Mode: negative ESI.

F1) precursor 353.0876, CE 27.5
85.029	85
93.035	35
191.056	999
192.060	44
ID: Level 2: Chlorogenic Acid | C16H18O9 | [M-H]- | O=C(C=Cc1ccc(O)c(O)c1)OC1CC(O)(C(=O)O)CC(O)C1O Could also be 1-Caffeoylquinic acid (O=C(C=Cc1ccc(O)c(O)c1)OC1(C(=O)O)CC(O)C(O)C(O)C1).
Peak formulas, by exact mass: 85.029 C4H5O2- | 93.035 C6H5O- | 191.056 C7H11O6-

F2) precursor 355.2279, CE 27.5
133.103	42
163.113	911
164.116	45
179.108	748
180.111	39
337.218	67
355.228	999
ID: Ion C23H31O3-, likely [M-H]- of C23H32O3; structure open. Class: Benzene and substituted derivatives. Confidence 0.98.
Structure candidates for C23H32O3 [M-H]-, most likely first: Cc1cc(Cc2cc(C)cc(C(C)(C)CO)c2O)c(O)c(C(C)(C)C)c1 (in silico): 0.07 | Cc1cc(Cc2cc(CO)cc(C(C)(C)C)c2O)c(O)c(C(C)(C)C)c1 (in silico): 0.06 | none of these: 0.87
Peak formulas, by exact mass: 133.103 C10H13- | 163.113 C11H15O- | 179.108 C11H15O2- | 337.218 C23H29O2- (loss of H2O) | 355.228 precursor

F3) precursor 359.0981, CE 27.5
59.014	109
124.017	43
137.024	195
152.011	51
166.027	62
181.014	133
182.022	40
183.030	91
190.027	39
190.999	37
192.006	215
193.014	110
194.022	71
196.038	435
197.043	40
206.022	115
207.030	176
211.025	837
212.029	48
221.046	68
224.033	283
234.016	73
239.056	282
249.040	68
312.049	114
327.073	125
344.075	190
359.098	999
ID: Ion C15H19O10-, likely [M-H]- of C15H20O10; structure open. Confidence 0.99.
Peak formulas, by exact mass: 59.014 C2H3O2- | 137.024 C7H5O3- | 181.014 C8H5O5- | 183.030 C8H7O5- | 193.014 C9H5O5- | 196.038 C9H8O5-• | 206.022 C10H6O5-• | 207.030 C10H7O5- | 211.025 C9H7O6- | 221.046 C11H9O5- | 224.033 C10H8O6-• | 239.056 C11H11O6- | 249.040 C12H9O6- | 312.049 C13H12O9-• | 327.073 C14H15O9- (loss of CH4O) | 344.075 C14H16O10-• | 359.098 precursor

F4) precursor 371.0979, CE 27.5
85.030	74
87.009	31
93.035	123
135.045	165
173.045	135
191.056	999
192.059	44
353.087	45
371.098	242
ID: Ion C16H19O10-, likely [M-H]- of C16H20O10; structure open. Confidence 0.90.
Structure candidates for C16H20O10 [M-H]-, most likely first: O=C(CC(O)c1ccc(O)c(O)c1)OC1CC(O)(C(=O)O)CC(O)C1O: 0.25 | O=C(O)C(Cc1ccc(O)c(O)c1)OC1CC(O)(C(=O)O)CC(O)C1O: 0.03 | none of these: 0.72
Peak formulas, by exact mass: 85.030 C4H5O2- | 93.035 C6H5O- | 135.045 C8H7O2- | 173.045 C7H9O5- | 191.056 C7H11O6- | 353.087 C16H17O9- (loss of H2O) | 371.098 precursor

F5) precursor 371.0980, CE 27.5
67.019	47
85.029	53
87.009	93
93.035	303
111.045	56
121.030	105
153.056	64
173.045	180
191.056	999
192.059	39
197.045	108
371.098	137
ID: C16H19O10- fits the precursor and fragments; [M-H]- of C16H20O10. Structure not assigned.
Peak formulas, by exact mass: 67.019 C4H3O- | 85.029 C4H5O2- | 87.009 C3H3O3- | 93.035 C6H5O- | 111.045 C6H7O2- | 121.030 C7H5O2- | 153.056 C8H9O3- | 173.045 C7H9O5- | 191.056 C7H11O6- | 197.045 C9H9O5- | 371.098 precursor

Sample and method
Species named by the depositors: Bergenia purpurascens
Instrument: Q Exactive
Title: Reference metabolome of Bergenia purpurascens, several tissues, redundant spectra removed
